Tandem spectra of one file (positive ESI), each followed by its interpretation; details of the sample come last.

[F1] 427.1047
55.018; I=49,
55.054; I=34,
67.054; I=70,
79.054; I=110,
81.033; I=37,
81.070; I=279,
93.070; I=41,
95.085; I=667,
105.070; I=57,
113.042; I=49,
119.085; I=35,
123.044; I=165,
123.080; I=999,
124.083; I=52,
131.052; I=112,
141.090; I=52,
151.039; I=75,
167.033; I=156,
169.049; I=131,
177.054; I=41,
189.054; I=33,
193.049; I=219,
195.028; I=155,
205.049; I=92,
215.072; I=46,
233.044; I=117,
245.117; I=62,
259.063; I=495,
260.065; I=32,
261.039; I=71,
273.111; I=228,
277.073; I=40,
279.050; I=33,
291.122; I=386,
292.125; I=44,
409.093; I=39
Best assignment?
Ion formula C19H23O9S+; adduct and structure open. Likely class: Macrolides and analogues. Confidence 0.99. It comes off at 183 s.
Peaks:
55.018 = C3H3O+
67.054 = C5H7+
79.054 = C6H7+
81.070 = C6H9+
93.070 = C7H9+
95.085 = C7H11+
105.070 = C8H9+
113.042 = C6H9S+
123.044 = C7H7O2+
123.080 = C8H11O+
131.052 = C6H11OS+
141.090 = C8H13O2+
151.039 = C8H7O3+
167.033 = C8H7O4+
169.049 = C8H9O4+
177.054 = C10H9O3+
193.049 = C10H9O4+
195.028 = C9H7O5+
205.049 = C11H9O4+
215.072 = C10H15O3S+
233.044 = C12H9O5+
245.117 = C15H17O3+
259.063 = C11H15O5S+
261.039 = C13H9O6+
273.111 = C16H17O4+
291.122 = C16H19O5+

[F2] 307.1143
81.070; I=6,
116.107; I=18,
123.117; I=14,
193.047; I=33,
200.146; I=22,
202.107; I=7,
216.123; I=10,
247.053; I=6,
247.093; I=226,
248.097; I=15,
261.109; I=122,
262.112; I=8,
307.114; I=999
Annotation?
C14H20NaO6+; most likely C14H20O6 as [M+Na]+. No structure assigned. Confidence 0.95. It comes off at 185 s.
Peaks:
123.117 = C9H15+
193.047 = C8H10NaO4+
247.093 = C12H16NaO4+
261.109 = C13H18NaO4+
307.114 = C14H20NaO6+ (precursor)

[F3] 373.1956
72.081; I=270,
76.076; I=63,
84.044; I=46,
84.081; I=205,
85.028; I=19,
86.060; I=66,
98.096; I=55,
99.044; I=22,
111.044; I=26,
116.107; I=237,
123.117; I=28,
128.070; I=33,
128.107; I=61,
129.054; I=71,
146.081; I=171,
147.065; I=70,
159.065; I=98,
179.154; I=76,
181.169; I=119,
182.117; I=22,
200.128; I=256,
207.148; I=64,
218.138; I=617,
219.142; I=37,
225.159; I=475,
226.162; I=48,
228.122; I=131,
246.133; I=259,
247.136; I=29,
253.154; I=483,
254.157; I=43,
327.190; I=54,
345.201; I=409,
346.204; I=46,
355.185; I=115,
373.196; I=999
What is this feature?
C17H29N2O7+; most likely C17H28N2O7 as [M+H]+. No structure assigned. Confidence 0.85. It comes off at 186 s.
Peaks:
72.081 = C4H10N+
76.076 = C3H10NO+
84.044 = C4H6NO+
84.081 = C5H10N+
86.060 = C4H8NO+
98.096 = C6H12N+
111.044 = C6H7O2+
116.107 = C6H14NO+
123.117 = C9H15+
128.070 = C6H10NO2+
128.107 = C7H14NO+
129.054 = C6H9O3+
146.081 = C6H12NO3+
147.065 = C6H11O4+
159.065 = C7H11O4+
179.154 = C11H19N2+
181.169 = C11H21N2+
200.128 = C10H18NO3+
207.148 = C12H19N2O+
218.138 = C10H20NO4+
225.159 = C12H21N2O2+
228.122 = C11H18NO4+
246.133 = C11H20NO5+
253.154 = C13H21N2O3+
327.190 = C16H27N2O5+
345.201 = C16H29N2O6+
355.185 = C17H27N2O6+
373.196 = C17H29N2O7+ (precursor)

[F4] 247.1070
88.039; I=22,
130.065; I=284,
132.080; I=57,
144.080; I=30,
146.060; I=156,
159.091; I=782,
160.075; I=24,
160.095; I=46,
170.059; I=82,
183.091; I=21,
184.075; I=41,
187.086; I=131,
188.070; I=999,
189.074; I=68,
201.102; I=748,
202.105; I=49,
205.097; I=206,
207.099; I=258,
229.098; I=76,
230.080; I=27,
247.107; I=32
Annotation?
[M+H]+ of N-Acetyltryptophan (C13H14N2O3); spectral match. CC(O)=NC(Cc1c[nH]c2ccccc12)C(=O)O. Belongs to Organic acids and derivatives > Carboxylic acids and derivatives. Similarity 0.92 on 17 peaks. It comes off at 189 s.
Peaks:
88.039 = C3H6NO2+
130.065 = C9H8N+ indolylmethyl (quinolinium)
132.080 = C9H10N+ from *Cc1c[nH]c2ccccc12
144.080 = C10H10N+
146.060 = C9H8NO+
159.091 = C10H11N2+ tryptophan immonium
160.075 = C10H10NO+
170.059 = C11H8NO+
183.091 = C12H11N2+
184.075 = C12H10NO+
187.086 = C11H11N2O+
188.070 = C11H10NO2+ from *C(Cc1c[nH]c2ccccc12)C(=O)O
201.102 = C12H13N2O+
205.097 = C11H13N2O2+
230.080 = C13H12NO3+
247.107 = C13H15N2O3+ (precursor)

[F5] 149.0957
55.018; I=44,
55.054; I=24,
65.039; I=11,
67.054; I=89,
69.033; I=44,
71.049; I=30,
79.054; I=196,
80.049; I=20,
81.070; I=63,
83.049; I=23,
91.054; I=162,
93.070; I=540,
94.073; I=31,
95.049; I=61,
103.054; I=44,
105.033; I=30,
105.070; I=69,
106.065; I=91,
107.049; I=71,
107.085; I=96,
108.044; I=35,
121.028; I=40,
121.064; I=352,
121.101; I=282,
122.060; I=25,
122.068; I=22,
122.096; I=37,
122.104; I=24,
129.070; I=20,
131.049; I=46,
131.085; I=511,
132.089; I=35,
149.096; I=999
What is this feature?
Ion formula C10H13O+; adduct and structure open. Confidence 1.00. It comes off at 190 s.
Peaks:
55.018 = C3H3O+
55.054 = C4H7+
67.054 = C5H7+
69.033 = C4H5O+
71.049 = C4H7O+
79.054 = C6H7+
81.070 = C6H9+
83.049 = C5H7O+
91.054 = C7H7+
93.070 = C7H9+
95.049 = C6H7O+
103.054 = C8H7+
105.033 = C7H5O+
105.070 = C8H9+
107.049 = C7H7O+
107.085 = C8H11+
121.064 = C8H9O+
121.101 = C9H13+
131.085 = C10H11+
149.096 = C10H13O+ (precursor)

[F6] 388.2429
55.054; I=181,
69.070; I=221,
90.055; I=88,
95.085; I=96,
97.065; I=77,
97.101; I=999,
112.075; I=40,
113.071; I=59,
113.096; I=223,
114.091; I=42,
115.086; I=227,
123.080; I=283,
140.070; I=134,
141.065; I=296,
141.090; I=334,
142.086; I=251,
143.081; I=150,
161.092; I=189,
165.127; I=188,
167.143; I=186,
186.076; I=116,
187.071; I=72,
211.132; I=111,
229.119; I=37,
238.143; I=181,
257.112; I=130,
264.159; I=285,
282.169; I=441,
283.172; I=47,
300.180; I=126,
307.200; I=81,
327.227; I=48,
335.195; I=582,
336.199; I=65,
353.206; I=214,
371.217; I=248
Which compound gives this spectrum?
C18H34N3O6+; most likely C18H30N2O6 as [M+NH4]+. No structure assigned. Confidence 0.80. It comes off at 192 s.
Peaks:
55.054 = C4H7+
69.070 = C5H9+
90.055 = C3H8NO2+
95.085 = C7H11+
97.065 = C6H9O+
97.101 = C7H13+
113.071 = C5H9N2O+
113.096 = C7H13O+
114.091 = C6H12NO+
115.086 = C5H11N2O+
123.080 = C8H11O+
140.070 = C7H10NO2+
141.065 = C6H9N2O2+
141.090 = C8H13O2+
142.086 = C7H12NO2+
143.081 = C6H11N2O2+
161.092 = C6H13N2O3+
165.127 = C11H17O+
167.143 = C11H19O+
186.076 = C8H12NO4+
187.071 = C7H11N2O4+
211.132 = C12H19O3+
238.143 = C13H20NO3+
257.112 = C11H17N2O5+
264.159 = C15H22NO3+
282.169 = C15H24NO4+
300.180 = C15H26NO5+
307.200 = C17H27N2O3+
327.227 = C17H31N2O4+
335.195 = C18H27N2O4+
353.206 = C18H29N2O5+
371.217 = C18H31N2O6+

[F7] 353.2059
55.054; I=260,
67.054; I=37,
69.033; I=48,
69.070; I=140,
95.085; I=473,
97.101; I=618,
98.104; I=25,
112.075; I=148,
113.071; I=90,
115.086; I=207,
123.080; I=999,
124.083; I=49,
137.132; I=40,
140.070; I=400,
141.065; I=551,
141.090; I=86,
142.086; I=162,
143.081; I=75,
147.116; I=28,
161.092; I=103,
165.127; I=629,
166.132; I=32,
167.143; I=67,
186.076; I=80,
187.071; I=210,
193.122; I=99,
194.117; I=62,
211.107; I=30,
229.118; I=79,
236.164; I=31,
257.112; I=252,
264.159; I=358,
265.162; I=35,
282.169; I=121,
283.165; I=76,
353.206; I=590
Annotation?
Ion formula C18H29N2O5+; adduct and structure open. Confidence 0.93. It comes off at 192 s.
Peaks:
55.054 = C4H7+
69.033 = C4H5O+
69.070 = C5H9+
95.085 = C7H11+
97.101 = C7H13+
112.075 = C6H10NO+
113.071 = C5H9N2O+
115.086 = C5H11N2O+
123.080 = C8H11O+
137.132 = C10H17+
140.070 = C7H10NO2+
141.065 = C6H9N2O2+
141.090 = C8H13O2+
142.086 = C7H12NO2+
143.081 = C6H11N2O2+
161.092 = C6H13N2O3+
165.127 = C11H17O+
167.143 = C11H19O+
186.076 = C8H12NO4+
187.071 = C7H11N2O4+
193.122 = C12H17O2+
194.117 = C11H16NO2+
229.118 = C10H17N2O4+
257.112 = C11H17N2O5+
264.159 = C15H22NO3+
282.169 = C15H24NO4+
283.165 = C14H23N2O4+
353.206 = C18H29N2O5+ (precursor)

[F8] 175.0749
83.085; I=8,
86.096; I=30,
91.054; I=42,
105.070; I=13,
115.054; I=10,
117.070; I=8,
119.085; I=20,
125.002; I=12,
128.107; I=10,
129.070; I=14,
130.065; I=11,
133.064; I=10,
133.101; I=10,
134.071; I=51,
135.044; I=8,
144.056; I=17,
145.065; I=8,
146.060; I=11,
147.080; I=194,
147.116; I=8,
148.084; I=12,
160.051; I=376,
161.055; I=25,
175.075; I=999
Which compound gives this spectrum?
Ion formula C11H11O2+; adduct and structure open. Confidence 1.00. It comes off at 193 s.
Peaks:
91.054 = C7H7+
119.085 = C9H11+
147.080 = C10H11O+
160.051 = C10H8O2+•
175.075 = C11H11O2+ (precursor)

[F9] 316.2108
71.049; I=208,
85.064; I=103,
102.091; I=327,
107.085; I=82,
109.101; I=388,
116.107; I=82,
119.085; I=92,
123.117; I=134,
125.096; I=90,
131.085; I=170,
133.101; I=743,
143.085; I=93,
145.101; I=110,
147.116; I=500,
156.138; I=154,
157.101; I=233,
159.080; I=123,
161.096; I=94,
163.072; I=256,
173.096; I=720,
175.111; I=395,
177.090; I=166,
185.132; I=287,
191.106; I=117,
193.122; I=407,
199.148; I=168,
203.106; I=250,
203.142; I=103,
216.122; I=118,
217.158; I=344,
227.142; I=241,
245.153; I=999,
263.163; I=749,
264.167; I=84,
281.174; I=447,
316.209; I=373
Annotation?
Ion formula C16H30NO5+; adduct and structure open. Confidence 0.98. It comes off at 193 s.
Peaks:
71.049 = C4H7O+
85.064 = C5H9O+
107.085 = C8H11+
109.101 = C8H13+
119.085 = C9H11+
123.117 = C9H15+
125.096 = C8H13O+
131.085 = C10H11+
133.101 = C10H13+
143.085 = C11H11+
145.101 = C11H13+
147.116 = C11H15+
156.138 = C9H18NO+
157.101 = C12H13+
159.080 = C11H11O+
161.096 = C11H13O+
173.096 = C12H13O+
185.132 = C14H17+
199.148 = C15H19+
203.106 = C13H15O2+
203.142 = C14H19O+
216.122 = C10H18NO4+
217.158 = C15H21O+
227.142 = C16H19O+
245.153 = C16H21O2+
263.163 = C16H23O3+
281.174 = C16H25O4+
316.209 = C16H30NO5+ (precursor)

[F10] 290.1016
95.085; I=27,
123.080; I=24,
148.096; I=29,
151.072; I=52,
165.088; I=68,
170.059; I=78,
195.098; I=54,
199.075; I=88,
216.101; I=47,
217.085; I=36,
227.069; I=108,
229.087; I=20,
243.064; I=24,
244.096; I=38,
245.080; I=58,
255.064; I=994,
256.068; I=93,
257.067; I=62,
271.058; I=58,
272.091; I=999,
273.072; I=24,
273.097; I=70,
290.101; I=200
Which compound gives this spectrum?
Ion formula C15H16NO5+; adduct and structure open. Confidence 1.00. It comes off at 194 s.
Peaks:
170.059 = C11H8NO+
199.075 = C13H11O2+
216.101 = C13H14NO2+
227.069 = C14H11O3+
245.080 = C14H13O4+
255.064 = C15H11O4+
272.091 = C15H14NO4+
290.101 = C15H16NO5+ (precursor)

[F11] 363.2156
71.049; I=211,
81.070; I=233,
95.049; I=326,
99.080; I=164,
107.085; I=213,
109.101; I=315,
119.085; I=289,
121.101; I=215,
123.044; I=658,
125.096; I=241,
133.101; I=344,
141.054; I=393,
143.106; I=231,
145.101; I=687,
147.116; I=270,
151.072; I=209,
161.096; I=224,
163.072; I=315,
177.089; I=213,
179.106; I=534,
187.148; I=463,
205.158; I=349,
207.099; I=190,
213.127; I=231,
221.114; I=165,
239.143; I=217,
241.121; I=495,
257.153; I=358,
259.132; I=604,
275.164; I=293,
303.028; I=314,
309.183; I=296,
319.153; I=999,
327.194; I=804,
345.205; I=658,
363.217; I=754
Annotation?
Ion formula C21H31O5+; adduct and structure open. Confidence 1.00. It comes off at 196 s.
Peaks:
71.049 = C4H7O+
81.070 = C6H9+
95.049 = C6H7O+
99.080 = C6H11O+
107.085 = C8H11+
109.101 = C8H13+
119.085 = C9H11+
121.101 = C9H13+
123.044 = C7H7O2+
125.096 = C8H13O+
133.101 = C10H13+
141.054 = C7H9O3+
143.106 = C8H15O2+
145.101 = C11H13+
147.116 = C11H15+
161.096 = C11H13O+
179.106 = C11H15O2+
187.148 = C14H19+
205.158 = C14H21O+
213.127 = C15H17O+
257.153 = C17H21O2+
259.132 = C16H19O3+
275.164 = C17H23O3+
309.183 = C21H25O2+
319.153 = C18H23O5+
327.194 = C21H27O3+
345.205 = C21H29O4+
363.217 = C21H31O5+ (precursor)

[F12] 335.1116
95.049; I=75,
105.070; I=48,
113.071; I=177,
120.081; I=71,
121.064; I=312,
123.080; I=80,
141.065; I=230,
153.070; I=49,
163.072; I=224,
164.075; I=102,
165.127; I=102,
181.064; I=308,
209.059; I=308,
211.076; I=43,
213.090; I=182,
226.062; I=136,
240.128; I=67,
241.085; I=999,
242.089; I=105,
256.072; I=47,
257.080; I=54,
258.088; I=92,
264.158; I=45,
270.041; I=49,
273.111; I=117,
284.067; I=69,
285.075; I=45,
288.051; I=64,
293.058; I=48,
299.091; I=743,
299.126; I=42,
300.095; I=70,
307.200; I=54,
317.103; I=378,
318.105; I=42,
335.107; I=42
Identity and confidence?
C17H19O7+; most likely C17H18O7 as [M+H]+. No structure assigned. Confidence 0.95. It comes off at 196 s.
Peaks:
95.049 = C6H7O+
105.070 = C8H9+
121.064 = C8H9O+
123.080 = C8H11O+
153.070 = C12H9+
181.064 = C13H9O+
209.059 = C14H9O2+
213.090 = C14H13O2+
226.062 = C14H10O3+•
241.085 = C15H13O3+
257.080 = C15H13O4+
273.111 = C16H17O4+
285.075 = C16H13O5+
299.091 = C17H15O5+

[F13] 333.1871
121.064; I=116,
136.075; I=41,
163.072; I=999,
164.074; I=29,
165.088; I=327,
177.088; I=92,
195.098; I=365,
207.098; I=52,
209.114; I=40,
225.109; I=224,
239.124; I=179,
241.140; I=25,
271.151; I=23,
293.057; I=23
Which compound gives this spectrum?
C12H25N6O5+; most likely C12H24N6O5 as [M+H]+. No structure assigned. Confidence 0.97. It comes off at 198 s.
Peaks:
121.064 = C8H9O+
136.075 = C8H10NO+
163.072 = C6H7N6+
165.088 = C6H9N6+
177.088 = C7H9N6+
239.124 = C9H15N6O2+
Chance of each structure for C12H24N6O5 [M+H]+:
47% COCN(COC)c1nc(NCO)nc(N(COC)COC)n1
30% COCNc1nc(N(CO)COC)nc(N(COC)COC)n1
23% something else

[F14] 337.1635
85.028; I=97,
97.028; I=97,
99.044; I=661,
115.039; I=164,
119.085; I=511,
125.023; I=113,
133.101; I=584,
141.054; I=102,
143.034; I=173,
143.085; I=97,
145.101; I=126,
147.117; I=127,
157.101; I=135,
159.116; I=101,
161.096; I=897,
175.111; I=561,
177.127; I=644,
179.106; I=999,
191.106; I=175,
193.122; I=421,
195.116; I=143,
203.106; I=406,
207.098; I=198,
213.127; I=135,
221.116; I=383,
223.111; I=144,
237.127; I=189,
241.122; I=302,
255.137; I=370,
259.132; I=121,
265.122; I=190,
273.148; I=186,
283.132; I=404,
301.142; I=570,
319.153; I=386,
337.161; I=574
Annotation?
No confident match or formula. It comes off at 201 s.

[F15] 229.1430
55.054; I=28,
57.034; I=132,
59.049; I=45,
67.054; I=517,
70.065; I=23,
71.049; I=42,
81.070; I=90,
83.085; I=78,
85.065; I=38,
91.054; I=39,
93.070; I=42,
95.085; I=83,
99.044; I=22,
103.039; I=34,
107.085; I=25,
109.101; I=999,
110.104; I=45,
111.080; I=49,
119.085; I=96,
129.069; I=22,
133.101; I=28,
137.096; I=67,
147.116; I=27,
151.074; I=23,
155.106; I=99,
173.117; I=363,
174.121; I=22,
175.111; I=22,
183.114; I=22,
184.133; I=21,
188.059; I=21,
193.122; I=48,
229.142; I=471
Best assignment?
C12H21O4+; most likely C12H20O4 as [M+H]+. No structure assigned. Confidence 0.95. It comes off at 205 s.
Peaks:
57.034 = C3H5O+
59.049 = C3H7O+
67.054 = C5H7+
71.049 = C4H7O+
81.070 = C6H9+
83.085 = C6H11+
93.070 = C7H9+
95.085 = C7H11+
109.101 = C8H13+
111.080 = C7H11O+
119.085 = C9H11+
137.096 = C9H13O+
155.106 = C9H15O2+
173.117 = C9H17O3+
193.122 = C12H17O2+
229.142 = C12H21O4+ (precursor)

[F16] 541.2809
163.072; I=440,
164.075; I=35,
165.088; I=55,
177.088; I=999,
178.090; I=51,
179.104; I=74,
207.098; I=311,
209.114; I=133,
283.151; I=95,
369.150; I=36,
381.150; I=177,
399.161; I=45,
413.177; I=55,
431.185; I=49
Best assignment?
No annotation. It comes off at 205 s.

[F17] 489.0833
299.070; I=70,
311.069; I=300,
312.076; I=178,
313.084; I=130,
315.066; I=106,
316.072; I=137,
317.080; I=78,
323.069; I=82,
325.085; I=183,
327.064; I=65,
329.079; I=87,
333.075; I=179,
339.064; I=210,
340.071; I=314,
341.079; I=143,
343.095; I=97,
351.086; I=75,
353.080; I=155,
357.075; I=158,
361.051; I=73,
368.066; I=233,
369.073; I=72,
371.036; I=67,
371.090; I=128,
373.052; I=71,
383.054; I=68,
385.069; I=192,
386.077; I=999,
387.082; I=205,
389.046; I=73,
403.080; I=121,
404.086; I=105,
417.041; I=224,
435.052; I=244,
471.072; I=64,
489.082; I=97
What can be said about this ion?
No confident match or formula. It comes off at 210 s.

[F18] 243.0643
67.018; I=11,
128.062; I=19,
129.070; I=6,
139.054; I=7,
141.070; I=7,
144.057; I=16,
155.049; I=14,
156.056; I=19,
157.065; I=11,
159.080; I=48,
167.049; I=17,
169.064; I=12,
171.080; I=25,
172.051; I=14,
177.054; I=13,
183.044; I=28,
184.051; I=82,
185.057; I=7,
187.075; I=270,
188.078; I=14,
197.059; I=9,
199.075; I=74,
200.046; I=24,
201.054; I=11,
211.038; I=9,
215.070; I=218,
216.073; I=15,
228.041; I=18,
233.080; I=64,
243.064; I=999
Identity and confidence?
Ion formula C14H11O4+; adduct and structure open. Confidence 1.00. It comes off at 210 s.
Peaks:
67.018 = C4H3O+
155.049 = C11H7O+
157.065 = C11H9O+
159.080 = C11H11O+
167.049 = C12H7O+
169.064 = C12H9O+
171.080 = C12H11O+
177.054 = C10H9O3+
183.044 = C12H7O2+
184.051 = C12H8O2+•
187.075 = C12H11O2+
199.075 = C13H11O2+
201.054 = C12H9O3+
215.070 = C13H11O3+
243.064 = C14H11O4+ (precursor)

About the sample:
Sample origin: Alternaria
Mass spectrometer: Q Exactive
Time: 3 weeks
Material: fungal culture extract
Extract: ethyl acetate
Method: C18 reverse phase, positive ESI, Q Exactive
Project: Chemical and Genetic Fungal Diversity
Keywords: LCMS, ALTERNARIA
Repository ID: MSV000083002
